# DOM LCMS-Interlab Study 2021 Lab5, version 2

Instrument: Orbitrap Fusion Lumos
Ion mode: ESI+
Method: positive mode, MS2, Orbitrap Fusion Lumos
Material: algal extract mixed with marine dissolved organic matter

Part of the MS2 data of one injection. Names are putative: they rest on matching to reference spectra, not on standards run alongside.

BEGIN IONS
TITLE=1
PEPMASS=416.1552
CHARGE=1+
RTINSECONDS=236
275.0911 26 C15H15O5+
289.1070 22 C16H17O5+
293.1019 21 C15H17O6+
303.0860 21 C16H15O6+
303.1225 22 C17H19O5+
307.1171 19 C16H19O6+
317.1016 25 C17H17O6+ (CH9NO4 lost)
317.1380 24
321.0966 39 C16H17O7+ (C2H9NO3 lost)
335.1122 56 C17H19O7+ (CH7NO3 lost)
335.1489 23
339.1071 20 C16H19O8+ (C2H7NO2 lost)
349.0915 26 C17H17O8+ (CH9NO2 lost)
353.1229 55 C17H21O8+ (CH5NO2 lost)
363.1072 55 C18H19O8+ (2 H2O + NH3 lost)
363.1434 45
367.1020 24 C17H19O9+ (CH7NO lost)
381.1179 100 C18H21O9+ (H2O + NH3 lost)
381.1538 52
398.1708 23
399.1282 57 C18H23O10+ (NH3 lost)
399.1629 25
END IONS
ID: Ion formula C18H26NO10+; adduct and structure open.

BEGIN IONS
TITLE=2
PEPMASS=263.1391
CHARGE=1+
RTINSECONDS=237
119.0852 16 C9H11+
131.0853 12 C10H11+
143.0853 13 C11H11+
145.1009 14 C11H13+
147.0801 17 C10H11O+
152.0704 13 C8H10NO2+
157.0645 12 C11H9O+
157.1010 16 C12H13+
161.0595 12 C10H9O2+
161.0960 17 C11H13O+
175.0752 23 C11H11O2+ (C3H8N2O lost)
175.1114 14 C12H15O+ (C2H4N2O2 lost)
189.0907 35 C12H13O2+ (C2H6N2O lost)
203.0700 27 C12H11O3+ (C2H8N2 lost)
203.0813 11 C11H11N2O2+ (C3H8O lost)
203.1064 22 C13H15O2+ (CH4N2O lost)
217.0857 25 C13H13O3+ (CH6N2 lost)
217.1221 17
218.0810 12 C12H12NO3+ (C2H7N lost)
245.0802 11
246.1123 33 C14H16NO3+ (NH3 lost)
263.1391 100 precursor
END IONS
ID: Ion formula probably C14H19N2O3+.

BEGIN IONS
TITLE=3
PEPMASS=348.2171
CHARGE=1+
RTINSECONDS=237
81.0697 1 C6H9+
101.0594 2 C5H9O2+
109.0646 6 C7H9O+
123.0801 2 C8H11O+
124.1120 1 C8H14N+
159.0799 1 C11H11O+
169.0857 16 C9H13O3+
186.0758 2 C8H12NO4+
196.1329 4 C11H18NO2+
243.1008 2
252.0863 1
269.0889 1
284.1113 2
288.1230 2
312.1073 3
316.1355 2
316.1905 8 C19H26NO3+ (CH4O lost)
330.0984 1
330.1349 2
330.1706 1
330.2069 2
348.2168 100 precursor
END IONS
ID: Ion formula C20H30NO4+; adduct and structure open.

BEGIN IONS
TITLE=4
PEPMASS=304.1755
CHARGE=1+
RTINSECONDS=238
69.0696 4 C5H9+
87.0437 8 C4H7O2+
96.0804 5 C6H10N+
97.0644 4
111.0438 4
114.0910 100 C6H12NO+
115.0748 4 C6H11O2+
127.0751 3
149.0593 3
200.1277 15 C10H18NO3+
209.0807 3
216.1011 3
218.1382 10 C10H20NO4+ (C4H6O2 lost)
223.0961 3
230.1168 3
241.1068 4 C12H17O5+ (C2H9NO lost)
244.0962 7
244.1329 3
269.1014 5
286.1073 7
286.1441 5
286.1643 20 C14H24NO5+ (H2O lost)
END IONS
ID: Ion C14H26NO6+, likely [M+H]+ of C14H25NO6; structure open.

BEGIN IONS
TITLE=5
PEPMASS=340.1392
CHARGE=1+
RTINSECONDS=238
80.0493 26 C5H6N+
88.0392 26 C3H6NO2+
95.0854 16 C7H11+
102.0548 7 C4H8NO2+
119.0854 6 C9H11+
140.0705 17 C7H10NO2+
145.1010 6 C11H13+
161.0960 10 C11H13O+
166.0862 14 C9H12NO2+
174.1276 7 C12H16N+
175.1116 6 C12H15O+
177.0908 6 C11H13O2+
202.1224 15 C13H16NO+
205.1222 9 C13H17O2+
206.1174 6 C12H16NO2+
207.1377 6 C13H19O2+
220.1329 11 C13H18NO2+
234.1486 10 C14H20NO2+
248.1279 6 C14H18NO3+ (C2H4O4 lost)
262.1435 14 C15H20NO3+ (CH2O4 lost)
280.1541 100
294.1696 10
END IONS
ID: Ion formula C16H22NO7+; adduct and structure open.

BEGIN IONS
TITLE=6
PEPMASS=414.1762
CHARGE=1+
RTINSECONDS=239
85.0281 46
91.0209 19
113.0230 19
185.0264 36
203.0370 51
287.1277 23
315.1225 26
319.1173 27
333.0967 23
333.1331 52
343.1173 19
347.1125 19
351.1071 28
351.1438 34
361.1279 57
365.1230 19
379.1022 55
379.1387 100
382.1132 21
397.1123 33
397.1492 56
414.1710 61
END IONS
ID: Not annotated.

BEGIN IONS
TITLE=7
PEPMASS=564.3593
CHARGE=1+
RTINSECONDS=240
87.0439 11 C4H7O2+
89.0595 100 C4H9O2+ (*CCOCCO)
131.0702 5 C6H11O3+
133.0858 86 C6H13O3+ (*CCOCCOCCO)
175.0964 4 C8H15O4+
177.1120 31 C8H17O4+ (*CCOCCOCCOCCO)
221.1381 6 C10H21O5+ (*CCOCCOCCOCCOCCO)
503.3053 3 C22H47O12+ (*OCCOCCOCCOCCOCCOCCOCCOCCOCCOCCOCCO)
547.3316 45 C24H51O13+ (NH3 lost)
564.3584 16 precursor
END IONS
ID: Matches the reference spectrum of dodecaethylene glycol. Formula C24H50O13, ion [M+NH4]+, structure OCCOCCOCCOCCOCCOCCOCCOCCOCCOCCOCCOCCO.

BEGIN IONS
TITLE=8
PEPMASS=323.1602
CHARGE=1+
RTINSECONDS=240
84.0443 23
120.0808 100 C8H10N+
121.0647 8 C8H9O+
131.0491 4 C9H7O+
144.0655 8 C6H10NO3+
163.0754 5 C10H11O2+
180.1019 61 C10H14NO2+
186.0913 5
246.1125 6
306.1336 7
323.1604 5 precursor
END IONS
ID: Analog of 3-amino-4-((1-methoxy-1-oxo-3-phenylpropan-2-yl)amino)-2-oxobutanoic acid pentanoyl chloride (CCCCC(=O)NC(CNC(Cc1ccccc1)C(=O)OC)C(=O)C(=O)O); mass difference -56.0262, -C3H4O. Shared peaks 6, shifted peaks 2. Formula C16H22N2O5, [M+H]+. Treat the relationship as a lead only.

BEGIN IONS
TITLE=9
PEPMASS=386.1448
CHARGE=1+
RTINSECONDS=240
87.0438 100 C4H7O2+
89.0594 17 C4H9O2+
245.0805 15 C14H13O4+
245.1169 20 C15H17O3+
259.1322 17 C16H19O3+
273.1122 15 C16H17O4+
277.1073 21 C15H17O5+
287.1276 15
291.0865 23 C15H15O6+ (C2H9NO3 lost)
305.1017 32 C16H17O6+ (CH7NO3 lost)
305.1382 22
308.1132 20
323.1124 48 C16H19O7+ (CH5NO2 lost)
333.0970 25 C17H17O7+ (2 H2O + NH3 lost)
333.1333 41
336.1081 17
351.1071 67 C17H19O8+ (H2O + NH3 lost)
351.1439 67
354.1183 28 C16H20NO8+ (CH4O lost)
368.1339 26 C17H22NO8+ (H2O lost)
369.1180 47 C17H21O9+ (NH3 lost)
369.1537 41
END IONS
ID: Ion formula C17H24NO9+; adduct and structure open.

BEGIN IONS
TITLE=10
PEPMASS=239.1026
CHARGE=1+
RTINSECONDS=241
105.0697 1
121.0758 2 C7H9N2+
133.0646 2
133.0759 10 C8H9N2+
134.0837 4 C8H10N2+•
137.0595 1
145.0758 2 C9H9N2+ (C2H6O4 lost)
147.0551 5 C8H7N2O+ (C3H8O3 lost)
151.0752 1
161.0708 40 C9H9N2O+ (C2H6O3 lost)
179.0703 2 C10H11O3+ (CH4N2O lost)
179.0813 13 C9H11N2O2+ (C2H4O2 lost)
180.0891 12 C9H12N2O2+•
189.0656 6 C10H9N2O2+ (CH6O2 lost)
193.0859 2
193.0971 8 C10H13N2O2+ (CH2O2 lost)
194.1048 5 C10H14N2O2+•
207.0762 10 C10H11N2O3+ (CH4O lost)
211.1115 1
221.0920 9 C11H13N2O3+ (H2O lost)
239.1025 100 precursor
END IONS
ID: Ion C11H15N2O4+, likely [M+H]+ of C11H14N2O4; structure open.
Structure candidates for C11H14N2O4 [M+H]+, most likely first: 0.17 3-[5-(3-methoxy-3-oxopropyl)pyrazin-2-yl]propanoic acid, COC(=O)CCc1cnc(CCC(=O)O)cn1; 0.83 none of these

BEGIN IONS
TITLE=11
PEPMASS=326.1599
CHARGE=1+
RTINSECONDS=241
74.0235 25
80.0493 9 C5H6N+
88.0392 8 C3H6NO2+
95.0854 34 C7H11+
119.0854 11 C9H11+
133.1011 10 C10H13+
152.0705 9 C8H10NO2+
161.0960 19 C11H13O+
165.0909 7 C10H13O2+
175.1116 22 C12H15O+
191.1065 8 C12H15O2+
193.1222 17 C12H17O2+
202.1224 14 C13H16NO+
203.1065 21 C13H15O2+
220.1329 10 C13H18NO2+
230.1173 10 C14H16NO2+ (C2H8O4 lost)
248.1279 21 C14H18NO3+ (C2H6O3 lost)
266.1384 14 C14H20NO4+ (C2H4O2 lost)
280.1541 46 C15H22NO4+ (CH2O2 lost)
294.1332 11 C15H20NO5+ (CH4O lost)
308.1488 13 C16H22NO5+ (H2O lost)
326.1593 100 precursor
END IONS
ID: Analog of 3-Pyrrolidineacetic acid, 2-carboxy-4-[(1Z,3E,5R)-5-carboxy-1-methyl-1,3-hexadien-1-yl]-, (2S,3S,4S)- (CC(=CC=CC(C)C(=O)O)C1CNC(C(=O)O)C1CC(=O)O); mass difference +14.0157, +CH2. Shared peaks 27, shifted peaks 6. Formula C16H23NO6, [M+H]+. Likely change: one more CH2 (methylated form or homolog). The scaffold is a hypothesis.

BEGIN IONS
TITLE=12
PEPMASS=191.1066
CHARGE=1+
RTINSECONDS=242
79.0540 16 C6H7+
91.0540 47 C7H7+
93.0696 23 C7H9+ (C5H6O2 lost)
105.0696 36 C8H9+ (C4H6O2 lost)
107.0489 16 C7H7O+ (C5H8O lost)
107.0853 24 C8H11+ (C4H4O2 lost)
117.0696 38 C9H9+ (C3H6O2 lost)
119.0852 25 C9H11+ (C3H4O2 lost)
121.0645 25 C8H9O+ (C4H6O lost)
121.1009 35 C9H13+ (C3H2O2 lost)
131.0490 19 C9H7O+ (C3H8O lost)
131.0853 63 C10H11+ (C2H4O2 lost)
135.0802 31 C9H11O+ (C3H4O lost)
145.0645 32 C10H9O+ (C2H6O lost)
145.1009 64 C11H13+ (CH2O2 lost)
147.0801 15 C10H11O+ (C2H4O lost)
149.0595 15 C9H9O2+ (C3H6 lost)
149.0959 85 C10H13O+ (C2H2O lost)
163.0751 31 C10H11O2+ (C2H4 lost)
163.1115 19 C11H15O+ (CO lost)
173.0958 23 C12H13O+ (H2O lost)
191.1064 100 precursor
END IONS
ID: Ion formula C12H15O2+; adduct and structure open.

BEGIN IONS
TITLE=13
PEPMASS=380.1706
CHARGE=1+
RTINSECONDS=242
180.1014 6 C10H14NO2+
242.1172 5 C15H16NO2+
260.0916 5 C14H14NO4+
260.1280 7 C15H18NO3+
270.1125 9 C16H16NO3+
274.1073 12 C15H16NO4+
288.1228 17 C16H18NO4+ (C3H8O3 lost)
302.1029 7
302.1389 8 C17H20NO4+ (C2H6O3 lost)
316.1178 39 C17H18NO5+ (C2H8O2 lost)
320.1134 5
320.1497 8
330.0973 4
330.1345 5
334.1289 7
344.1141 4
344.1498 4
348.1071 8
348.1441 65 C18H22NO6+ (CH4O lost)
362.1247 13
362.1606 15
380.1707 100 precursor
END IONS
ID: Ion formula C19H26NO7+; adduct and structure open.

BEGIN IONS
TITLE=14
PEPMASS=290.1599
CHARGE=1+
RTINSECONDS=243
101.0595 25 C5H9O2+
109.0647 20 C7H9O+
111.0439 15 C6H7O2+
121.1010 13 C9H13+
123.0803 9 C8H11O+
123.1167 4 C9H15+
127.0752 30 C7H11O2+
139.1115 19 C9H15O+
149.0960 3
157.1223 6 C9H17O2+
167.1064 15 C10H15O2+
169.0857 100 C9H13O3+
181.1221 3
185.1171 10 C10H17O3+
191.1064 3
209.1169 3
227.1274 21 C12H19O4+ (CH5NO2 lost)
237.1118 4
255.1224 7 C13H19O5+ (H2O + NH3 lost)
273.1328 11 C13H21O6+ (NH3 lost)
290.1575 4 precursor
END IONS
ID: Ion formula C13H24NO6+; adduct and structure open.

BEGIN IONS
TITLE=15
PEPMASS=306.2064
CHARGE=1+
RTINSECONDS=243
85.0645 5 C5H9O+
95.0490 4 C6H7O+
105.0333 9 C7H5O+
121.0644 6 C8H9O+
137.0594 4 C8H9O2+
149.0595 45 C9H9O2+
166.0860 16 C9H12NO2+
172.0755 4
186.0910 4
190.0860 5 C11H12NO2+
201.0905 4
206.1172 52 C12H16NO2+
228.1016 4
232.0963 4
246.0758 14
246.1121 10
260.1277 5
268.1902 5 C15H26NO3+ (C3H2 lost)
274.1072 6
274.1436 5
288.1230 8
306.2060 100 precursor
END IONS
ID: Ion C18H28NO3+, likely [M+H]+ of C18H27NO3; structure open.
Structure candidates for C18H27NO3 [M+H]+, most likely first: 0.13 CC1(C)CC(O)CC(C)(C)N1CCOC(=O)c1ccccc1 (in silico); 0.87 none of these

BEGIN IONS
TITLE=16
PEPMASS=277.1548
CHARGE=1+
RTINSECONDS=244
105.0696 8 C8H9+
119.0853 8 C9H11+
143.0852 8 C11H11+
145.1008 9 C11H13+
147.1166 16 C11H15+
157.1009 9 C12H13+
161.0959 14 C11H13O+
161.1322 9 C12H17+
162.1274 8 C11H16N+
171.0801 10 C12H11O+
175.0751 8 C11H11O2+
176.1431 11 C12H18N+
185.0959 8 C13H13O+ (C2H8N2O2 lost)
189.0907 12 C12H13O2+ (C3H8N2O lost)
190.1224 33 C12H16NO+ (C3H5NO2 lost)
203.0701 8 C12H11O3+ (C3H10N2 lost)
203.1065 11 C13H15O2+ (C2H6N2O lost)
204.1380 34 C13H18NO+ (C2H3NO2 lost)
217.0857 16 C13H13O3+ (C2H8N2 lost)
231.1013 14 C14H15O3+ (CH6N2 lost)
232.1329 91 C14H18NO2+ (CH3NO lost)
277.1546 100 precursor
END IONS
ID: Ion formula C15H21N2O3+; adduct and structure open.

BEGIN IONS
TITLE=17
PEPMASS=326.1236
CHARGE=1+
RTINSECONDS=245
178.0860 48 C10H12NO2+
206.0809 49 C11H12NO3+
216.0652 24 C12H10NO3+
220.0967 53 C12H14NO3+
234.0760 28 C12H12NO4+ (C3H8O3 lost)
234.1122 45 C13H16NO3+ (C2H4O4 lost)
248.0915 80 C13H14NO4+ (C2H6O3 lost)
248.1281 28 C14H18NO3+ (CH2O4 lost)
262.0708 23 C13H12NO5+ (C2H8O2 lost)
262.1075 23 C14H16NO4+ (CH2O2 + H2O lost)
266.1021 48 C13H16NO5+ (C2H4O2 lost)
266.1384 23
276.0865 42 C14H14NO5+ (CH6O2 lost)
276.1233 23
280.1184 31
280.1544 29
294.0971 71 C14H16NO6+ (CH4O lost)
294.1335 34
308.1128 86 C15H18NO6+ (H2O lost)
308.1492 72
309.1333 27
326.1230 100 precursor
END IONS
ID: Ion formula C15H20NO7+; adduct and structure open.

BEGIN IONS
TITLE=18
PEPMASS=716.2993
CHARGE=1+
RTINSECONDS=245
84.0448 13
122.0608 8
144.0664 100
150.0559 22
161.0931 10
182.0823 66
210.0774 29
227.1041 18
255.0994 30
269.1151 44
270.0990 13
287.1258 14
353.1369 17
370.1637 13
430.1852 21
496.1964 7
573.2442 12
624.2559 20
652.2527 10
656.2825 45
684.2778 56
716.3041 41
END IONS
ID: Unassigned.

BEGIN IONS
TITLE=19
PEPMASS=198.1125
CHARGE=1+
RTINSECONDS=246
91.0540 4 C7H7+
93.0696 10 C7H9+
95.0852 14 C7H11+
96.0804 5 C6H10N+
110.0598 4
110.0962 11 C7H12N+ (C3H4O3 lost)
120.0805 20 C8H10N+ (C2H6O3 lost)
121.0645 16 C8H9O+ (C2H7NO2 lost)
123.0802 8 C8H11O+ (C2H5NO2 lost)
124.0754 100 C7H10NO+ (C3H6O2 lost)
138.0547 3
138.0911 37 C8H12NO+ (C2H4O2 lost)
148.0754 10 C9H10NO+ (CH6O2 lost)
149.0595 5 C9H9O2+ (CH7NO lost)
166.0860 59 C9H12NO2+ (CH4O lost)
180.1016 9 C10H14NO2+ (H2O lost)
198.1122 37 precursor
END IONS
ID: Ion formula C10H16NO3+; adduct and structure open.

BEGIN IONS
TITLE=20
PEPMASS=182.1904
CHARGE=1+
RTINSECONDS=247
55.0541 19 C4H7+
67.0540 2 C5H7+
81.0695 1
83.0852 30 C6H11+ (C6H13N lost)
93.0697 1 C7H9+ (C5H15N lost)
94.0648 3
100.1117 21 C6H14N+ (C6H10 lost)
108.0443 1
108.0805 1
109.0281 2
113.9633 2
122.0598 12
125.0595 1
136.0755 3
138.0910 1
140.0703 1
150.0547 4
151.0387 4
154.0861 2
164.0704 2
164.1068 2
182.1901 100 precursor
END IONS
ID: Ion formula C12H24N+; adduct and structure open.
